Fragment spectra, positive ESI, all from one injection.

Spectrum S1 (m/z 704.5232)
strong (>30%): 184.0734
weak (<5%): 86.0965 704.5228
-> [M+H]+ of PC 30:1, C38H74NO8P.
Fragment ions: 184.0734 C5H15NO4P+ | 704.5228 precursor

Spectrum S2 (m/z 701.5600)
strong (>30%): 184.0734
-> Level 3: SM 34:2;O2 | C39H77N2O6P | [M+H]+. Sum composition; the individual chains are not resolved.
Fragment ions: 184.0734 C5H15NO4P+

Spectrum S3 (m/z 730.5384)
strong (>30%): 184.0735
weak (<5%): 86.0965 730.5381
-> Ion formula C40H77NO8P+; adduct and structure open. Class: Glycerophospholipids.
Fragment ions: 184.0735 C5H15NO4P+ | 730.5381 precursor

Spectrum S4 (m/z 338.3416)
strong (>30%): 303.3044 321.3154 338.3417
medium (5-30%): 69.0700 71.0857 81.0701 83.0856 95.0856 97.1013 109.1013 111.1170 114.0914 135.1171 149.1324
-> [M+H]+ of FA 22:1 amide, C22H43NO; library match, given at the level the spectrum supports. Double-bond position and branching are not determined. Belongs to fatty acid amide.
Fragment ions: 69.0700 C5H9+ | 71.0857 C5H11+ | 81.0701 C6H9+ | 83.0856 C6H11+ | 95.0856 C7H11+ | 97.1013 C7H13+ | 109.1013 C8H13+ | 111.1170 C8H15+ | 114.0914 C6H12NO+ | 135.1171 C10H15+ | 149.1324 C11H17+ loss of C11H27NO | 303.3044 C22H39+ loss of H2O + NH3 | 321.3154 C22H41O+ loss of NH3 | 338.3417 precursor

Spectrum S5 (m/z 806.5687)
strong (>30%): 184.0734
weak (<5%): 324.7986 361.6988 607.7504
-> Fragments are those of a phosphatidylcholine. Mass fits PC 38:6, C46H80NO8P, as [M+H]+.
Fragment ions: 184.0734 C5H15NO4P+

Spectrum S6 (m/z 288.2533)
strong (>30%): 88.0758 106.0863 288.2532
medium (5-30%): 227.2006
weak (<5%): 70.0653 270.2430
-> Neutral formula C16H33NO3 ([M+H]+); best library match Lauryl diethanolamide, SMILES C(CCCCCCC)CCCC(=O)N(CCO)CCO. Chain isomers are possible. Belongs to Lipids and lipid-like molecules > Fatty Acyls.
Fragment ions: 70.0653 C4H8N+ | 88.0758 C4H10NO+ | 106.0863 C4H12NO2+ loss of C12H22O | 227.2006 C14H27O2+ loss of C2H7NO | 270.2430 C16H32NO2+ loss of H2O | 288.2532 precursor

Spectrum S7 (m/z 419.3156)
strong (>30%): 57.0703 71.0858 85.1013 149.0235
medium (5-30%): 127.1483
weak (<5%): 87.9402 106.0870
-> Level 4: C26H43O4+.
Fragment ions: 57.0703 C4H9+ | 71.0858 C5H11+ | 85.1013 C6H13+ | 127.1483 C9H19+ | 149.0235 C8H5O3+

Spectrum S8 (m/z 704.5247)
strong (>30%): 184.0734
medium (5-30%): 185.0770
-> Ion C38H75NO8P+, likely [M+H]+ of C38H74NO8P; structure open. Class: Glycerophospholipids.
Fragment ions: 184.0734 C5H15NO4P+

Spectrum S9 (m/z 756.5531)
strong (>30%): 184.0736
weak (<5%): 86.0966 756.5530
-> Ion C42H79NO8P+, likely [M+H]+ of C42H78NO8P; structure open. Class: Glycerophospholipids.
Fragment ions: 184.0736 C5H15NO4P+ | 756.5530 precursor

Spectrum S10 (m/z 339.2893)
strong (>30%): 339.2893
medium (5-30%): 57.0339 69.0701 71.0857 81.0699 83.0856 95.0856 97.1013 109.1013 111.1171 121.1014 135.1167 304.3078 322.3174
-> Ion formula C21H39O3+; adduct and structure open. Class: Glycerolipids. Possibly formed in the source.
Fragment ions: 57.0339 C3H5O+ | 69.0701 C5H9+ | 71.0857 C5H11+ | 81.0699 C6H9+ | 83.0856 C6H11+ | 95.0856 C7H11+ | 97.1013 C7H13+ | 109.1013 C8H13+ | 111.1171 C8H15+ | 121.1014 C9H13+ | 135.1167 C10H15+ | 339.2893 precursor

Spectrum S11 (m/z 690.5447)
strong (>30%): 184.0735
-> ether phosphatidylcholine; PC O-30:1; C38H76NO7P; [M+H]+. Only the total of carbons and double bonds is known.
Fragment ions: 184.0735 C5H15NO4P+

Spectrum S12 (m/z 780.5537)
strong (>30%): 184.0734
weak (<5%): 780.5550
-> Lipid: PC 36:5 (C44H78NO8P, [M+H]+).
Fragment ions: 184.0734 C5H15NO4P+ | 780.5550 precursor

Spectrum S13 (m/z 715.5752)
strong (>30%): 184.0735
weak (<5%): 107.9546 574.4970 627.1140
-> [M+H]+ of SM 35:2;O2, C40H79N2O6P (rule-based lipid annotation). Sum composition; the individual chains are not resolved.
Fragment ions: 184.0735 C5H15NO4P+

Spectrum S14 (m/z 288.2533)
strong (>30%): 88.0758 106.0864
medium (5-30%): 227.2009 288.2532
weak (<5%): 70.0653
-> Level 2: Lauryl diethanolamide | C16H33NO3 | [M+H]+ | CCCCCCCCCCCC(=O)N(CCO)CCO Branching and double-bond position are not determined by this spectrum. Belongs to Fatty Acyls.
Fragment ions: 70.0653 C4H8N+ | 88.0758 C4H10NO+ | 106.0864 C4H12NO2+ loss of C12H22O | 227.2009 C14H27O2+ loss of C2H7NO | 288.2532 precursor

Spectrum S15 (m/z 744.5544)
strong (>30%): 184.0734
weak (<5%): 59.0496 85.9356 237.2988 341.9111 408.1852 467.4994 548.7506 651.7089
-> Ion formula C41H79NO8P+; adduct and structure open. Class: Glycerophospholipids.
Fragment ions: 184.0734 C5H15NO4P+

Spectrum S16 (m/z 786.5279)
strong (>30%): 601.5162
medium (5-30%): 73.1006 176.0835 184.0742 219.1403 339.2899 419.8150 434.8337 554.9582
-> PS 36:3, C42H76NO10P, [M+H]+; phosphatidylserine by its class-specific fragments.
Fragment ions: 73.1006 C5H13+ | 339.2899 C21H39O3+

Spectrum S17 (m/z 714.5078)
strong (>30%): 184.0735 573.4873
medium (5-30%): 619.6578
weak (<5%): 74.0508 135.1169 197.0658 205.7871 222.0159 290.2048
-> Ion formula C39H73NO8P+; adduct and structure open. Class: Glycerophospholipids.
Fragment ions: 135.1169 C10H15+ | 184.0735 C5H15NO4P+ | 222.0159 C6H9NO6P+ | 573.4873 C37H65O4+ loss of C2H8NO4P

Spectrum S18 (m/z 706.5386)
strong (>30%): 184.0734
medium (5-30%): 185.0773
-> Ion C38H77NO8P+, likely [M+H]+ of C38H76NO8P; structure open. Class: Glycerophospholipids.
Fragment ions: 184.0734 C5H15NO4P+

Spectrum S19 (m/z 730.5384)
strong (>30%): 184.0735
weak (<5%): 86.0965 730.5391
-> Ion formula C40H77NO8P+; adduct and structure open. Class: Glycerophospholipids.
Fragment ions: 184.0735 C5H15NO4P+ | 730.5391 precursor

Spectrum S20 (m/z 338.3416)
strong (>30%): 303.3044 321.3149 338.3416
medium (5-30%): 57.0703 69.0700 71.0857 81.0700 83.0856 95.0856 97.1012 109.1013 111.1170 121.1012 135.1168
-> C22H43NO, seen as [M+H]+: FA 22:1 amide. Double-bond position and branching are not determined. Belongs to fatty acid amide.
Fragment ions: 57.0703 C4H9+ | 69.0700 C5H9+ | 71.0857 C5H11+ | 81.0700 C6H9+ | 83.0856 C6H11+ | 95.0856 C7H11+ | 97.1012 C7H13+ | 109.1013 C8H13+ | 111.1170 C8H15+ | 121.1012 C9H13+ | 135.1168 C10H15+ | 303.3044 C22H39+ loss of H2O + NH3 | 321.3149 C22H41O+ loss of NH3 | 338.3416 precursor

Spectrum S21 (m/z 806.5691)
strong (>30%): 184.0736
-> Fragments are those of a phosphatidylcholine. Mass fits PC 38:6, C46H80NO8P, as [M+H]+.
Fragment ions: 184.0736 C5H15NO4P+

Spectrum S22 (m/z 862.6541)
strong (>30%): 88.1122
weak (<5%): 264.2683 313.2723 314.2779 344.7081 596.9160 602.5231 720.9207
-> No confident match or formula.

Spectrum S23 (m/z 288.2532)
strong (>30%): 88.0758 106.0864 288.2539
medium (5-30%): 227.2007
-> [M+H]+ of Lauryl diethanolamide (C16H33NO3); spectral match. C(C)CCCCCCCCCC(=O)N(CCO)CCO The spectrum does not place double bonds or branches. (Lipids and lipid-like molecules / Fatty Acyls).
Fragment ions: 88.0758 C4H10NO+ | 106.0864 C4H12NO2+ loss of C12H22O | 227.2007 C14H27O2+ loss of C2H7NO | 288.2539 precursor

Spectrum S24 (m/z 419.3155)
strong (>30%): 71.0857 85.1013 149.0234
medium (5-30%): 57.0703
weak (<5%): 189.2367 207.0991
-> Precursor ion composition C26H43O4+; no structure assigned.
Fragment ions: 57.0703 C4H9+ | 71.0857 C5H11+ | 85.1013 C6H13+ | 149.0234 C8H5O3+

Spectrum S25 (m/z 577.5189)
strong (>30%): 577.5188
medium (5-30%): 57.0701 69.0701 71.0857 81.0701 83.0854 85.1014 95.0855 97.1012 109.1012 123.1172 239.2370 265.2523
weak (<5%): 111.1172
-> Ion formula C37H69O4+; adduct and structure open. Class: Glycerolipids.
Fragment ions: 57.0701 C4H9+ | 69.0701 C5H9+ | 71.0857 C5H11+ | 81.0701 C6H9+ | 83.0854 C6H11+ | 85.1014 C6H13+ | 95.0855 C7H11+ | 97.1012 C7H13+ | 109.1012 C8H13+ | 111.1172 C8H15+ | 123.1172 C9H15+ | 239.2370 C16H31O+ | 265.2523 C18H33O+ | 577.5188 precursor

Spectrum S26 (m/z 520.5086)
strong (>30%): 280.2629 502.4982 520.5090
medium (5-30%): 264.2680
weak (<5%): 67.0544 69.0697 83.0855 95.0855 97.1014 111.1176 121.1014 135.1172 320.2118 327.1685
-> Ion formula C34H66NO2+; adduct and structure open.
Fragment ions: 83.0855 C6H11+ | 121.1014 C9H13+ | 264.2680 C18H34N+ | 280.2629 C18H34NO+ | 502.4982 C34H64NO+ loss of H2O | 520.5090 precursor

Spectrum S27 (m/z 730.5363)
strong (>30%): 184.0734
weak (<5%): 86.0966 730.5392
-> Ion formula C40H77NO8P+; adduct and structure open. Class: Glycerophospholipids.
Fragment ions: 184.0734 C5H15NO4P+ | 730.5392 precursor

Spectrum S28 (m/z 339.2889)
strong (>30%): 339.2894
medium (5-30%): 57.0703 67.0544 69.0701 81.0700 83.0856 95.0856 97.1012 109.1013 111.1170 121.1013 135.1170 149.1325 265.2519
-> Ion formula C21H39O3+; adduct and structure open. Class: Glycerolipids. Possibly formed in the source.
Fragment ions: 57.0703 C4H9+ | 67.0544 C5H7+ | 69.0701 C5H9+ | 81.0700 C6H9+ | 83.0856 C6H11+ | 95.0856 C7H11+ | 97.1012 C7H13+ | 109.1013 C8H13+ | 111.1170 C8H15+ | 121.1013 C9H13+ | 135.1170 C10H15+ | 149.1325 C11H17+ loss of C10H22O3 | 265.2519 C18H33O+ loss of C3H6O2 | 339.2894 precursor

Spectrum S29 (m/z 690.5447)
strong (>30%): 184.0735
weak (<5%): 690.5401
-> Ion formula C38H77NO7P+; adduct and structure open. Class: Glycerophospholipids.
Fragment ions: 184.0735 C5H15NO4P+ | 690.5401 precursor

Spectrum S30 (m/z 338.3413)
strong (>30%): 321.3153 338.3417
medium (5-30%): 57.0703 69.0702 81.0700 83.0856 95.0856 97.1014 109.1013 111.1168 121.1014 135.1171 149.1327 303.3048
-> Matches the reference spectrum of FA 22:1 amide: C22H43NO, ion [M+H]+. (fatty acid amide).
Fragment ions: 57.0703 C4H9+ | 69.0702 C5H9+ | 81.0700 C6H9+ | 83.0856 C6H11+ | 95.0856 C7H11+ | 97.1014 C7H13+ | 109.1013 C8H13+ | 111.1168 C8H15+ | 121.1014 C9H13+ | 135.1171 C10H15+ | 149.1327 C11H17+ loss of C11H27NO | 303.3048 C22H39+ loss of H2O + NH3 | 321.3153 C22H41O+ loss of NH3 | 338.3417 precursor

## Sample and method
Sample origin: Homo sapiens
Mass spectrometer: Thermo Q Exactive Orbitrap
Material: LNCaP AI cells
Extract: butanol-methanol (1:1)
Strain: LNCaP AI
Method: positive polarity, reversed-phase C18
Sample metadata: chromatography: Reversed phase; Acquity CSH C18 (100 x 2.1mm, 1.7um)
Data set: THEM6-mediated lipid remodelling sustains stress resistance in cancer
